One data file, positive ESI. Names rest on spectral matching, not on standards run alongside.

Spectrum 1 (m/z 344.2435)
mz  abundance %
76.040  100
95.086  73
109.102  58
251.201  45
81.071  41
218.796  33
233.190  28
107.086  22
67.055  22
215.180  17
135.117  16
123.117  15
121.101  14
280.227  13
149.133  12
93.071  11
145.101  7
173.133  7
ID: Ion C18H34NO5+, likely [M+H]+ of C18H33NO5; structure open. Confidence 0.95.
Peaks:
  67.055 C5H7+
  76.040 C2H6NO2+
  81.071 C6H9+
  93.071 C7H9+
  95.086 C7H11+
  107.086 C8H11+
  109.102 C8H13+
  121.101 C9H13+
  123.117 C9H15+
  135.117 C10H15+
  145.101 C11H13+ (loss of C7H21NO5)
  149.133 C11H17+ (loss of C7H17NO5)
  173.133 C13H17+ (loss of C5H17NO5)
  215.180 C16H23+ (loss of C2H11NO5)
  233.190 C16H25O+ (loss of C2H9NO4)
  251.201 C16H27O2+ (loss of C2H7NO3)
Candidates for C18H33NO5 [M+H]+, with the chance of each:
  O=C(O)CNC(=O)CCCCCCCCC(=O)CCCCCCO (in silico), p=0.09
  16-(carboxymethylamino)-16-oxohexadecanoic acid, O=C(O)CCCCCCCCCCCCCCC(=O)NCC(=O)O (in silico), p=0.03
  other, p=0.88

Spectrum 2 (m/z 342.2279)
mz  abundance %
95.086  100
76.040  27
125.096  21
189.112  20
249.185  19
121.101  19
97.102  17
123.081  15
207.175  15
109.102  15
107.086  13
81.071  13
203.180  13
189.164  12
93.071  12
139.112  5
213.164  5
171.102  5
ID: The ion is C18H32NO5+. Confidence 1.00.
Peaks:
  76.040 C2H6NO2+
  81.071 C6H9+
  93.071 C7H9+
  95.086 C7H11+
  97.102 C7H13+
  107.086 C8H11+
  109.102 C8H13+
  121.101 C9H13+
  123.081 C8H11O+
  125.096 C8H13O+
  139.112 C9H15O+
  171.102 C9H15O3+ (loss of C9H17NO2)
  189.112 C9H17O4+ (loss of C9H15NO)
  189.164 C14H21+ (loss of C4H11NO5)
  203.180 C15H23+ (loss of C3H9NO5)
  207.175 C14H23O+ (loss of C4H9NO4)
  213.164 C16H21+ (loss of C2H11NO5)
  249.185 C16H25O2+ (loss of C2H7NO3)

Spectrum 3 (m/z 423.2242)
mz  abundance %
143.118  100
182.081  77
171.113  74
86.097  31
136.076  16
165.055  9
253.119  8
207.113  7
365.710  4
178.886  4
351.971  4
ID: Ion C20H31N4O6+, likely [M+H]+ of C20H30N4O6; structure open. Likely class: Polypeptides. Confidence 0.94.
Peaks:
  86.097 C5H12N+
  136.076 C8H10NO+
  143.118 C7H15N2O+
  165.055 C9H9O3+
  171.113 C8H15N2O2+
  182.081 C9H12NO3+
  207.113 C11H15N2O2+
  253.119 C12H17N2O4+ (loss of C8H14N2O2)

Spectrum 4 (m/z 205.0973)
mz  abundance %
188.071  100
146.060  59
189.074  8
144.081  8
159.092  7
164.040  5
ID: Neutral formula C11H12N2O2 ([M+H]+); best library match Tryptophan, SMILES NC(Cc1c[nH]c2ccccc12)C(=O)O. Ambiguous: O=C(O)CNCc1c[nH]c2ccccc12 fits too.
Peaks:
  144.081 C10H10N+ (loss of CH3NO2)
  146.060 C9H8NO+ (loss of C2H5NO)
  159.092 C10H11N2+ (loss of CH2O2)
  188.071 C11H10NO2+ (loss of NH3)

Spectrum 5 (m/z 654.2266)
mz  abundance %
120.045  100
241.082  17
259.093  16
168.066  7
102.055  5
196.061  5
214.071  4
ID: The ion is C27H36N5O14+. Likely class: Carboxylic acids and derivatives. Confidence 0.95.
Peaks:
  102.055 C4H8NO2+
  120.045 C7H6NO+
  168.066 C8H10NO3+
  196.061 C9H10NO4+
  214.071 C9H12NO5+
  241.082 C10H13N2O5+
  259.093 C10H15N2O6+

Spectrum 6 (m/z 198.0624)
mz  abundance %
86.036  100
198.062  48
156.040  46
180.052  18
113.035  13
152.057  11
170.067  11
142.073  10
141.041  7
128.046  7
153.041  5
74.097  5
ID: The ion is C6H8N5O3+. Confidence 1.00.
Peaks:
  113.035 C4H5N2O2+ (loss of C2H3N3O)
  128.046 C4H6N3O2+ (loss of C2H2N2O)
  141.041 C4H5N4O2+ (loss of C2H3NO)
  152.057 C5H6N5O+ (loss of CH2O2)
  153.041 C5H5N4O2+ (loss of CH3NO)
  156.040 C5H6N3O3+ (loss of CH2N2)
  170.067 C5H8N5O2+ (loss of CO)
  180.052 C6H6N5O2+ (loss of H2O)
  198.062 C6H8N5O3+ precursor
Candidates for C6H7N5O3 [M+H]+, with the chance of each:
  CN1C(=O)NC2=NNC=NC2(O)C1=O, p=0.21
  Nc1nc2c(c(=O)[nH]1)NC(=O)C(O)N2 (in silico), p=0.07
  2-amino-4-hydroxy-9-methyl-1H-purine-6,8-dione, CN1C(=O)N=C2C(=O)NC(N)=NC21O, p=0.04
  other, p=0.68

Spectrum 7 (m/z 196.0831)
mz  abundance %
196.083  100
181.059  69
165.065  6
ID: Ion C7H10N5O2+, likely [M+H]+ of C7H9N5O2; structure open. Confidence 0.77.
Peaks:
  181.059 C6H7N5O2+•
  196.083 C7H10N5O2+ precursor

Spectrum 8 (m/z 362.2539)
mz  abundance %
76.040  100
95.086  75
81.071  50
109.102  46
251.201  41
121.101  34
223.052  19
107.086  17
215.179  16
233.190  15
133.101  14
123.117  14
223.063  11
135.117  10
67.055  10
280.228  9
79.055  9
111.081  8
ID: Ion C18H36NO6+, likely [M+H]+ of C18H35NO6; structure open. Confidence 0.93.
Peaks:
  67.055 C5H7+
  76.040 C2H6NO2+
  79.055 C6H7+
  81.071 C6H9+
  95.086 C7H11+
  107.086 C8H11+
  109.102 C8H13+
  111.081 C7H11O+
  121.101 C9H13+
  123.117 C9H15+
  133.101 C10H13+
  135.117 C10H15+
  215.179 C16H23+ (loss of C2H13NO6)
  233.190 C16H25O+ (loss of C2H11NO5)
  251.201 C16H27O2+ (loss of C2H9NO4)
  280.228 C17H30NO2+ (loss of CH6O4)
Candidates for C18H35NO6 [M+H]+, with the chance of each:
  O=C(O)CNC(=O)CCCCCCCC(O)C(O)CCCCCCO (in silico), p=0.16
  other, p=0.84

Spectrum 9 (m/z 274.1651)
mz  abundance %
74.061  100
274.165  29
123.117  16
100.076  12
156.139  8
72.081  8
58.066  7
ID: Ion C13H24NO5+, likely [M+H]+ of C13H23NO5; structure open. Confidence 0.99.
Peaks:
  58.066 C3H8N+
  72.081 C4H10N+
  74.061 C3H8NO+
  100.076 C5H10NO+ (loss of C8H14O4)
  123.117 C9H15+ (loss of C4H9NO5)
  156.139 C9H18NO+ (loss of C4H6O4)
  274.165 C13H24NO5+ precursor
Candidates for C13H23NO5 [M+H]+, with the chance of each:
  CC1(C)CC(OC(=O)CCC(=O)O)CC(C)(C)N1O, p=0.42
  CC(C(=O)O)C(=O)OC1CC(C)(C)N(O)C(C)(C)C1, p=0.17
  CC1(C)CCC(OC(=O)CCC(=O)O)C(C)(C)N1O, p=0.06
  1-O-ethyl 2-O-(1-hydroxy-2,2,6,6-tetramethylpiperidin-4-yl), CCOC(=O)C(=O)OC1CC(C)(C)N(O)C(C)(C)C1, p=0.05
  CC1(C)C(O)CCN(OC(=O)CCC(=O)O)C1(C)C, p=0.05
  other, p=0.25

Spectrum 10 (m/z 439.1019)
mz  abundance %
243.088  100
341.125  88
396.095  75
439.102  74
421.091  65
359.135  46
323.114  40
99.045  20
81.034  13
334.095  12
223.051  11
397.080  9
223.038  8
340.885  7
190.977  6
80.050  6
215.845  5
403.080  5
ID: The ion is C17H20N4O8P+. Confidence 0.99.
Peaks:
  80.050 C5H6N+
  81.034 C5H5O+
  99.045 C5H7O2+
  223.051 C13H7N2O2+
  341.125 C17H17N4O4+ (loss of H3PO4)
  359.135 C17H19N4O5+ (loss of HPO3)
  397.080 C16H18N2O8P+ (loss of CH2N2)
  403.080 C17H16N4O6P+ (loss of 2 H2O)
  439.102 C17H20N4O8P+ precursor

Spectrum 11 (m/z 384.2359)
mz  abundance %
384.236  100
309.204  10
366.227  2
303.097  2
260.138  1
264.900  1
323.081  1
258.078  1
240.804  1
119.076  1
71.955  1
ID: Ion C18H35NNaO6+, likely [M+Na]+ of C18H35NO6; structure open. Another ion of the same compound would help confirm this. Confidence 0.92.
Peaks:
  309.204 C16H30NaO4+ (loss of C2H5NO2)
  366.227 C18H33NNaO5+ (loss of H2O)
  384.236 C18H35NNaO6+ precursor

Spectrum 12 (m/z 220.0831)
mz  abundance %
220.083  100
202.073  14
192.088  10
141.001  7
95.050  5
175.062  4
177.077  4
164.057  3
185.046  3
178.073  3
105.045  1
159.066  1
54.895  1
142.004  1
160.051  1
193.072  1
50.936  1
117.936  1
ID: Ion C9H10N5O2+, likely [M+H]+ of C9H9N5O2; structure open. Confidence 0.91.
Peaks:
  95.050 C6H7O+ (loss of C3H3N5O)
  105.045 C6H5N2+ (loss of C3H5N3O2)
  159.066 C8H7N4+ (loss of CH3NO2)
  160.051 C8H6N3O+ (loss of CH4N2O)
  164.057 C6H6N5O+ (loss of C3H4O)
  175.062 C8H7N4O+ (loss of CH3NO)
  177.077 C8H9N4O+ (loss of HNCO)
  178.073 C7H8N5O+ (loss of C2H2O)
  185.046 C9H5N4O+ (loss of H2O + NH3)
  192.088 C8H10N5O+ (loss of CO)
  193.072 C8H9N4O2+ (loss of HCN)
  202.073 C9H8N5O+ (loss of H2O)
  220.083 C9H10N5O2+ precursor

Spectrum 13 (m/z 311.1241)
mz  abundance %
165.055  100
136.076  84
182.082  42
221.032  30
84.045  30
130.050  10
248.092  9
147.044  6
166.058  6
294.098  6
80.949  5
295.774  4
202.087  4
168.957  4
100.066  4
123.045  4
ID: Putatively Glutamyltyrosine (C14H18N2O6, [M+H]+): NC(CCC(O)=NC(Cc1ccc(O)cc1)C(=O)O)C(=O)O. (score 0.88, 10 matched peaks).
Peaks:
  84.045 C4H6NO+
  123.045 C7H7O2+ (loss of C7H12N2O4)
  130.050 C5H8NO3+ (loss of C9H11NO3)
  136.076 C8H10NO+ tyrosine immonium
  147.044 C9H7O2+ (loss of C5H12N2O4)
  165.055 C9H9O3+ (loss of C5H10N2O3)
  182.082 C9H12NO3+ (loss of C5H7NO3)
  202.087 C12H12NO2+ (loss of C2H7NO4)
  248.092 C13H14NO4+ (loss of CH5NO2)
  294.098 C14H16NO6+ (loss of NH3)

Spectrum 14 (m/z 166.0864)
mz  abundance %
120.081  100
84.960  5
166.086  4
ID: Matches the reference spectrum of Phenylalanine. Formula C9H11NO2, ion [M+H]+, structure NC(Cc1ccccc1)C(=O)O.
Peaks:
  120.081 C8H10N+ (loss of CH2O2)
  166.086 C9H12NO2+ precursor

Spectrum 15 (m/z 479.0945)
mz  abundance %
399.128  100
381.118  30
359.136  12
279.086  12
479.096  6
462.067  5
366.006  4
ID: Ion C17H21N4NaO9P+, likely [M+Na]+ of C17H21N4O9P; structure open. Likely class: Pteridines and derivatives. Confidence 0.96.
Peaks:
  381.118 C17H18N4NaO5+ (loss of H3PO4)
  399.128 C17H20N4NaO6+ (loss of HPO3)
  479.096 C17H21N4NaO9P+ precursor
Candidates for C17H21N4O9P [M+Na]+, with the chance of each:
  flavin mononucleotide, Cc1cc2nc3c(O)nc(=O)nc-3n(CC(O)C(O)C(O)COP(=O)(O)O)c2cc1C, p=0.21
  Cc1ccc2c(nc3c(=O)[nH]c(=O)nc-3n2CC(O)C(O)C(O)COP(=O)(O)O)c1C, p=0.03
  other, p=0.76

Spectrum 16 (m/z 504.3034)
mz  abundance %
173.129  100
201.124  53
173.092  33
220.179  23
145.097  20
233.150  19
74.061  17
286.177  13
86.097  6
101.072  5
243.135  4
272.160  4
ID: Ion C22H42N5O8+, likely [M+H]+ of C22H41N5O8; structure open. Confidence 0.96.
Peaks:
  74.061 C3H8NO+
  86.097 C5H12N+
  101.072 C4H9N2O+
  145.097 C6H13N2O2+
  173.092 C7H13N2O3+
  173.129 C8H17N2O2+
  201.124 C9H17N2O3+
  233.150 C10H21N2O4+
  243.135 C11H19N2O4+
  286.177 C13H24N3O4+

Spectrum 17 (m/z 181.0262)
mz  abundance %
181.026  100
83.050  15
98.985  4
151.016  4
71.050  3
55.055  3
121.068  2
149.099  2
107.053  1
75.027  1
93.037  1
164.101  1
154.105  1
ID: The ion is C5H10O5P+. Confidence 0.96.
Peaks:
  55.055 C4H7+ (loss of CH3O5P)
  71.050 C4H7O+ (loss of CH3O4P)
  83.050 C5H7O+ (loss of H3PO4)
  98.985 H4O4P+ (loss of C5H6O)
  151.016 C4H8O4P+ (loss of CH2O)
  181.026 C5H10O5P+ precursor
Candidates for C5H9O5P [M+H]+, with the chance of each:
  O=P12OCC(CO)(CO1)CO2, p=0.31
  O=P1(O)OCC2(COC2)CO1 (in silico), p=0.06
  other, p=0.63

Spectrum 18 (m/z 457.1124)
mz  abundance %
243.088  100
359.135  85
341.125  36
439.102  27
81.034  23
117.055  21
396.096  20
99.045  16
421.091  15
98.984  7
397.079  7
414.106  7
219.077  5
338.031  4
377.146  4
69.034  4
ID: [M+H]+ of flavin mononucleotide (C17H21N4O9P); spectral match. Cc1cc2nc3c(=O)[nH]c(=O)nc-3n(CC(O)C(O)C(O)COP(=O)(O)O)c2cc1C.
Peaks:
  69.034 C4H5O+
  81.034 C5H5O+
  98.984 H4O4P+
  99.045 C5H7O2+
  117.055 C5H9O3+
  219.077 C11H11N2O3+
  359.135 C17H19N4O5+ (loss of H3PO4)
  377.146 C17H21N4O6+ (loss of HPO3)
  396.096 C16H19N3O7P+ (loss of CH3NO2)
  421.091 C17H18N4O7P+ (loss of 2 H2O)
  439.102 C17H20N4O8P+ (loss of H2O)

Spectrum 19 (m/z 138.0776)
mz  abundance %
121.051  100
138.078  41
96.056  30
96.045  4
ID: The ion is C5H8N5+. Confidence 1.00.
Peaks:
  96.056 C4H6N3+ (loss of CH2N2)
  121.051 C5H5N4+ (loss of NH3)
  138.078 C5H8N5+ precursor

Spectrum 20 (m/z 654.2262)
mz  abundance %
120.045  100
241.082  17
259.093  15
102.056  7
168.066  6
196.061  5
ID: The ion is C27H36N5O14+. Likely class: Carboxylic acids and derivatives. Confidence 0.95.
Peaks:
  102.056 C4H8NO2+
  120.045 C7H6NO+
  168.066 C8H10NO3+
  196.061 C9H10NO4+
  241.082 C10H13N2O5+
  259.093 C10H15N2O6+
